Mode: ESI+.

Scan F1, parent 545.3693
60.0560 (28), 70.0654 (120) (C4H8N+), 112.0869 (57) (C5H10N3+), 113.0710 (16) (C5H9N2O+), 114.1025 (20) (C5H12N3+), 115.0865 (47) (C5H11N2O+), 116.0705 (96) (C5H10NO2+), 130.0973 (22) (C5H12N3O+), 158.0924 (216) (C6H12N3O2+), 159.1166 (17),
175.1188 (161) (C6H15N4O2+), 486.3218 (24) (C29H44NO5+ loss of CH5N3), 528.3439 (30) (C30H46N3O5+ loss of NH3), 545.3698 (999) (C30H49N4O5+ (precursor))
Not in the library, but it fragments like Arg-C15:0 (CCCCCCCCCCCCCCC(=O)NC(CCCNC(=N)N)C(=O)O) offset by +146.0368 = +C9H6O2. 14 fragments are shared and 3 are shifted. Formula C30H48N4O5, [M+H]+. The formula is firmer than the structure. Elutes at 269 s.

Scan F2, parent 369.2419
157.1011 (316) (C12H13+), 169.1010 (112) (C13H13+), 175.1116 (93) (C12H15O+), 209.1322 (198) (C16H17+), 223.1479 (84) (C17H19+), 227.1429 (238) (C16H19O+), 275.1788 (127) (C21H23+ loss of C3H10O3), 281.1891 (176) (C20H25O+ loss of C4H8O2), 293.1891 (165) (C21H25O+ loss of C3H8O2), 315.2102 (76) (C24H27+ loss of 3 H2O),
333.2206 (393) (C24H29O+ loss of 2 H2O), 351.2317 (999) (C24H31O2+ loss of H2O), 352.2351 (118), 369.2422 (940) (C24H33O3+ (precursor))
Composition C24H33O3+; not identified further. Likely class: Steroids and steroid derivatives. Elutes at 273 s.

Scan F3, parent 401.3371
60.0812 (105) (C3H10N+), 72.0810 (603) (C4H10N+), 81.0700 (217) (C6H9+), 85.0284 (116) (C4H5O2+), 95.0854 (242) (C7H11+), 121.1011 (103) (C9H13+), 137.1324 (93) (C10H17+), 155.1429 (109) (C10H19O+), 163.1480 (136) (C12H19+), 348.2894 (117) (C22H38NO2+ loss of 2 H2O + NH3),
365.3175 (120) (C22H41N2O2+ loss of 2 H2O), 366.3006 (243) (C22H40NO3+ loss of H2O + NH3), 383.3278 (201) (C22H43N2O3+ loss of H2O), 401.3375 (999) (C22H45N2O4+ (precursor))
Ion formula probably C22H45N2O4+. Elutes at 269 s.

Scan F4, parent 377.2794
67.0545 (135) (C5H7+), 72.0810 (704) (C4H10N+), 79.0544 (148) (C6H7+), 93.0699 (159) (C7H9+), 107.0855 (149) (C8H11+), 109.1012 (123) (C8H13+), 121.1011 (236) (C9H13+), 147.0804 (137) (C10H11O+), 201.0907 (122) (C13H13O2+), 243.1740 (179) (C17H23O+),
271.1687 (169), 342.2426 (418) (C22H32NO2+ loss of H2O + NH3), 359.2694 (999) (C22H35N2O2+ loss of H2O), 377.2802 (318) (C22H37N2O3+ (precursor))
Composition C22H37N2O3+; not identified further. Elutes at 276 s.

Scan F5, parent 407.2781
95.0854 (190) (C7H11+), 143.0854 (169) (C11H11+), 145.1012 (169) (C11H13+), 157.1011 (171) (C12H13+), 209.1324 (222) (C16H17+), 227.1431 (223), 235.1479 (404), 245.1532 (239) (C16H21O2+), 253.1583 (327), 271.1688 (382),
317.2259 (356) (C24H29+ loss of H10O5), 335.2364 (672) (C24H31O+ loss of H8O4), 353.2473 (999) (C24H33O2+ loss of 3 H2O), 371.2574 (339) (C24H35O3+ loss of 2 H2O)
Composition C24H39O5+; not identified further. Likely class: Steroids and steroid derivatives. Elutes at 274 s.

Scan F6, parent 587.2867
70.0654 (97) (C4H8N+), 297.1226 (170) (C17H17N2O3+), 331.1673 (161) (C21H21N3O+•), 344.1758 (401) (C22H22N3O+), 346.1912 (211) (C22H24N3O+), 360.2070 (450) (C23H26N3O+), 390.1810 (184) (C23H24N3O3+), 403.1889 (102), 404.1964 (308) (C24H26N3O3+), 419.2203 (174) (C27H31O4+),
462.2020 (999) (C26H28N3O5+), 463.2089 (718) (C26H29N3O5+•), 464.2158 (265) (C26H30N3O5+), 587.2855 (237) (C33H39N4O6+ (precursor))
Likely formula C33H38N4O6 ([M+H]+, ion C33H39N4O6+). Likely class: Tetrapyrroles and derivatives. Elutes at 276 s.
Possible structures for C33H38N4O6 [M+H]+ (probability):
C=CC1=C(C)C(=O)NC1=CC1=NC(=Cc2[nH]c(CC3NC(=O)C(CC)=C3C)c(C)c2CCC(=O)O)C(CCC(=O)O)=C1C (in silico): 0.12
other: 0.88

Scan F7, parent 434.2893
157.1009 (51) (C12H13+), 209.1326 (58) (C16H17+), 227.1421 (63) (C16H19O+), 293.1876 (61), 333.2208 (131) (C24H29O+), 335.2354 (52) (C24H31O+ loss of CH9NO4), 351.2317 (419) (C24H31O2+ loss of CH9NO3), 352.2365 (50), 353.2487 (117) (C24H33O2+ loss of CH7NO3), 369.2423 (999) (C24H33O3+ loss of CH7NO2),
370.2462 (123), 371.2579 (62) (C24H35O3+ loss of CH5NO2), 387.2533 (269) (C24H35O4+ loss of CH5NO), 434.2865 (74) (C25H40NO5+ (precursor))
Composition C25H40NO5+; not identified further. Elutes at 274 s.

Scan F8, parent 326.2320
86.0964 (429) (C5H12N+), 89.0596 (41), 93.0698 (54) (C7H9+), 114.0549 (999) (C5H8NO2+), 132.1018 (310) (C6H14NO2+), 133.1007 (55), 135.1166 (72) (C10H15+), 136.0756 (43) (C8H10NO+), 149.1326 (51) (C11H17+), 165.0546 (51) (C9H9O3+),
177.1272 (62) (C12H17O+), 182.0810 (64) (C9H12NO3+), 262.2161 (42) (C17H28NO+ loss of CH2O2 + H2O), 326.2328 (75) (C18H32NO4+ (precursor))
Likely formula C18H31NO4 ([M+H]+, ion C18H32NO4+). Likely class: Carboxylic acids and derivatives. Elutes at 267 s.
Possible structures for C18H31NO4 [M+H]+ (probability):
N-<9,10-dihydrojasmonoyl>-(S)-isoleucine, CCCCCC1C(=O)CCC1CC(=O)NC(C(=O)O)C(C)CC: 0.30
CCCCCC1C(=O)CCC1CC(=O)NC(CC(C)C)C(=O)O (in silico): 0.04
other: 0.66

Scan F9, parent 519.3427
83.0604 (197) (C4H7N2+), 84.0444 (339) (C4H6NO+), 101.0709 (140) (C4H9N2O+), 102.0549 (286) (C4H8NO2+), 116.0706 (72) (C5H10NO2+), 129.0657 (999) (C5H9N2O2+), 130.0498 (877) (C5H8NO3+), 130.0862 (188) (C6H12NO2+), 147.0763 (918) (C5H11N2O3+), 319.2415 (70),
337.2519 (90) (C24H33O+), 355.2632 (104) (C24H35O2+), 502.3163 (80) (C29H44NO6+ loss of NH3), 519.3420 (187) (C29H47N2O6+ (precursor))
Composition C29H47N2O6+; not identified further. Likely class: Steroids and steroid derivatives. Elutes at 265 s.

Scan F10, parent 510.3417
74.0603 (240), 81.0700 (172) (C6H9+), 89.0597 (225), 95.0856 (176) (C7H11+), 102.0550 (314) (C4H8NO2+), 107.0855 (122) (C8H11+), 119.0855 (125) (C9H11+), 120.0655 (999) (C4H10NO3+), 209.1322 (238) (C16H17+), 213.1638 (131) (C16H21+),
227.1434 (186) (C16H19O+), 319.2419 (337), 337.2523 (685), 456.3105 (603) (C28H42NO4+ loss of 3 H2O)
Level 3: C28H47NO7 | [M+H]+ | Thr-CA or isomer | CC(O)C(NC(=O)CCC(C)C1CCC2C3C(O)CC4CC(O)CCC4(C)C3CC(O)C12C)C(=O)O The spectrum does not separate it from Thr-bMCA (CC(O)C(NC(=O)CCC(C)C1CCC2C3C(O)C(O)C4CC(O)CCC4(C)C3CCC12C)C(=O)O). Elutes at 267 s.

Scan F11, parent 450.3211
76.0395 (706) (C2H6NO2+), 81.0700 (292) (C6H9+), 95.0854 (242) (C7H11+), 135.1168 (234) (C10H15+), 147.1168 (313) (C11H15+), 149.1326 (240) (C11H17+), 158.0811 (317) (C7H12NO3+), 161.1325 (303) (C12H17+), 175.1481 (299) (C13H19+), 201.1636 (399) (C15H21+),
215.1791 (258) (C16H23+), 321.2570 (468) (C24H33+), 339.2684 (569) (C24H35O+), 414.3001 (999) (C26H40NO3+ loss of 2 H2O)
Level 2: Glycoursodeoxycholic acid | C26H43NO5 | [M+H]+ | CC(CCC(=O)NCC(=O)O)C1CCC2C3C(O)CC4CC(O)CCC4(C)C3CCC12C The isomer glycodeoxycholic acid (CC(CCC(=O)NCC(=O)O)C1CCC2C3CCC4CC(O)CCC4(C)C3CC(O)C12C) fits about as well. Elutes at 272 s.

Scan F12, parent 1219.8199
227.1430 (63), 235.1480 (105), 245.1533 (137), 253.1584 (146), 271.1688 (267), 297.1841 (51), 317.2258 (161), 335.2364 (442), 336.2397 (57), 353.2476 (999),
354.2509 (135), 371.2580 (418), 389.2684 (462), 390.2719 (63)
No confident match or formula. Elutes at 275 s.

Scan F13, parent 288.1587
112.0755 (62) (C6H10NO+), 137.0596 (201) (C8H9O2+), 171.0439 (42) (C11H7O2+), 175.0752 (48) (C11H11O2+), 203.0700 (999) (C12H11O3+ loss of C5H11N), 204.0735 (56), 288.1587 (521) (C17H22NO3+ (precursor))
Composition C17H22NO3+; not identified further. Likely class: Phenols. Elutes at 272 s.

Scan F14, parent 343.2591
81.0699 (238) (C6H9+), 84.0808 (999) (C5H10N+), 86.0964 (150) (C5H12N+), 95.0854 (366) (C7H11+), 119.0854 (169) (C9H11+), 129.1021 (350) (C6H13N2O+), 130.0862 (373) (C6H12NO2+), 137.1323 (168), 147.1126 (261) (C6H15N2O2+), 161.1324 (415) (C12H17+),
179.1429 (151) (C12H19O+), 307.2371 (556) (C18H31N2O2+ loss of 2 H2O), 325.2480 (771) (C18H33N2O3+ loss of H2O), 343.2591 (405) (C18H35N2O4+ (precursor))
Level 3: related to FA 12:2 amide of lysine, with +H2O (+18.0106 Da). 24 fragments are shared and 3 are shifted. That gives C18H35N2O4+. The formula is firmer than the structure. Elutes at 266 s.

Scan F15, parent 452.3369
81.0700 (105) (C6H9+), 95.0854 (258) (C7H11+), 110.0712 (263), 113.0960 (99) (C7H13O+), 145.1011 (113) (C11H13+), 156.0768 (128), 187.1480 (446) (C14H19+), 267.1738 (120), 285.1843 (293), 363.2680 (349) (C26H35O+ loss of H11NO4),
381.2787 (999) (C26H37O2+ loss of H9NO3), 382.2822 (112), 399.2893 (398) (C26H39O3+ loss of 2 H2O + NH3), 417.2999 (225) (C26H41O4+ loss of H2O + NH3)
Likely formula C26H42O5 ([M+NH4]+, ion C26H46NO5+). Elutes at 267 s.

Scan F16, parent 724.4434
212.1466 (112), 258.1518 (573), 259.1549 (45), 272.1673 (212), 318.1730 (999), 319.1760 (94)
No annotation. Elutes at 273 s.

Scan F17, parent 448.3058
76.0395 (453) (C2H6NO2+), 95.0855 (169) (C7H11+), 145.1012 (169) (C11H13+), 158.0811 (303) (C7H12NO3+ (*C(C)CCC(O)=NCC(=O)O)), 159.1169 (184) (C12H15+), 199.1477 (215) (C15H19+), 209.1324 (408) (C16H17+), 211.1482 (167) (C16H19+), 213.1638 (272) (C16H21+), 227.1435 (297) (C16H19O+),
227.1788 (163) (C17H23+), 319.2415 (471) (C24H31+), 337.2520 (883) (C24H33O+), 412.2845 (999) (C26H38NO3+ loss of 2 H2O)
C26H43NO6, seen as [M+H-H2O]+. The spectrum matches glycocholic acid, CC(CCC(O)=NCC(=O)O)C1CCC2C3C(O)CC4CC(O)CCC4(C)C3CC(O)C12C (MSI level 2). Elutes at 268 s.

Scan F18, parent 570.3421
136.0756 (995) (C8H10NO+), 165.0545 (533) (C9H9O3+), 182.0810 (999) (C9H12NO3+), 209.1323 (221) (C16H17+), 227.1429 (200) (C16H19O+), 235.1479 (113) (C18H19+), 253.1582 (111) (C18H21O+), 317.2259 (314) (C24H29+), 335.2363 (674) (C24H31O+), 336.2396 (81),
353.2474 (219) (C24H33O2+), 506.3266 (80), 516.3106 (80) (C33H42NO4+ loss of 3 H2O), 534.3207 (127) (C33H44NO5+ loss of 2 H2O)
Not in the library, but it fragments like Tyr-aMCA (CC(CCC(=O)NC(Cc1ccc(O)cc1)C(=O)O)C1CCC2C3C(O)C(O)C4CC(O)CCC4(C)C3CCC12C) offset by -2.0157 = -H2. (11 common, 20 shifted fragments) Likely C33H47NO7, observed as [M+H]+. Probably two fewer hydrogens (one more ring or double bond); the site is not known. The formula is firmer than the structure. Elutes at 268 s.

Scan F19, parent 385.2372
147.1167 (241) (C11H15+), 159.1167 (340) (C12H15+), 195.1166 (265) (C15H15+), 197.1322 (564) (C15H17+), 211.1479 (303) (C16H19+), 241.1221 (230) (C16H17O2+), 257.1531 (272) (C17H21O2+), 303.2095 (275) (C23H27+ loss of CH6O4), 321.2207 (672) (C23H29O+ loss of CH2O2 + H2O), 331.2050 (201) (C24H27O+ loss of 3 H2O),
339.2318 (569) (C23H31O2+ loss of CH2O2), 349.2161 (631) (C24H29O2+ loss of 2 H2O), 367.2266 (999) (C24H31O3+ loss of H2O), 385.2368 (283) (C24H33O4+ (precursor))
Composition C24H33O4+; not identified further. Likely class: Steroids and steroid derivatives. Elutes at 266 s.
Possible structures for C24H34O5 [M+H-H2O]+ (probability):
Dehydrocholic acid, CC(CCC(=O)O)C1CCC2C3C(=O)CC4CC(=O)CCC4(C)C3CC(=O)C12C: 0.20
3,12,15-Trioxo-5beta-cholan-24-oic Acid, CC(CCC(=O)O)C1CC(=O)C2C3CCC4CC(=O)CCC4(C)C3CC(=O)C12C: 0.07
other: 0.73

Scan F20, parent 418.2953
70.0654 (601) (C4H8N+), 81.0699 (227) (C6H9+), 84.0808 (374) (C5H10N+), 93.0698 (221) (C7H9+), 95.0855 (327) (C7H11+), 107.0856 (182) (C8H11+), 109.1011 (238) (C8H13+), 133.1012 (210), 335.2372 (249) (C24H31O+ loss of CH9NO3), 335.2696 (228),
353.2473 (413) (C24H33O2+ loss of CH7NO2), 371.2591 (256) (C24H35O3+ loss of CH5NO), 389.2683 (370) (C24H37O4+ loss of CH3N), 418.2962 (999) (C25H40NO4+ (precursor))
Composition C25H40NO4+; not identified further. Elutes at 264 s.

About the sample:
Organism or sample type: Homo sapiens
Mass spectrometer: Q Exactive
Study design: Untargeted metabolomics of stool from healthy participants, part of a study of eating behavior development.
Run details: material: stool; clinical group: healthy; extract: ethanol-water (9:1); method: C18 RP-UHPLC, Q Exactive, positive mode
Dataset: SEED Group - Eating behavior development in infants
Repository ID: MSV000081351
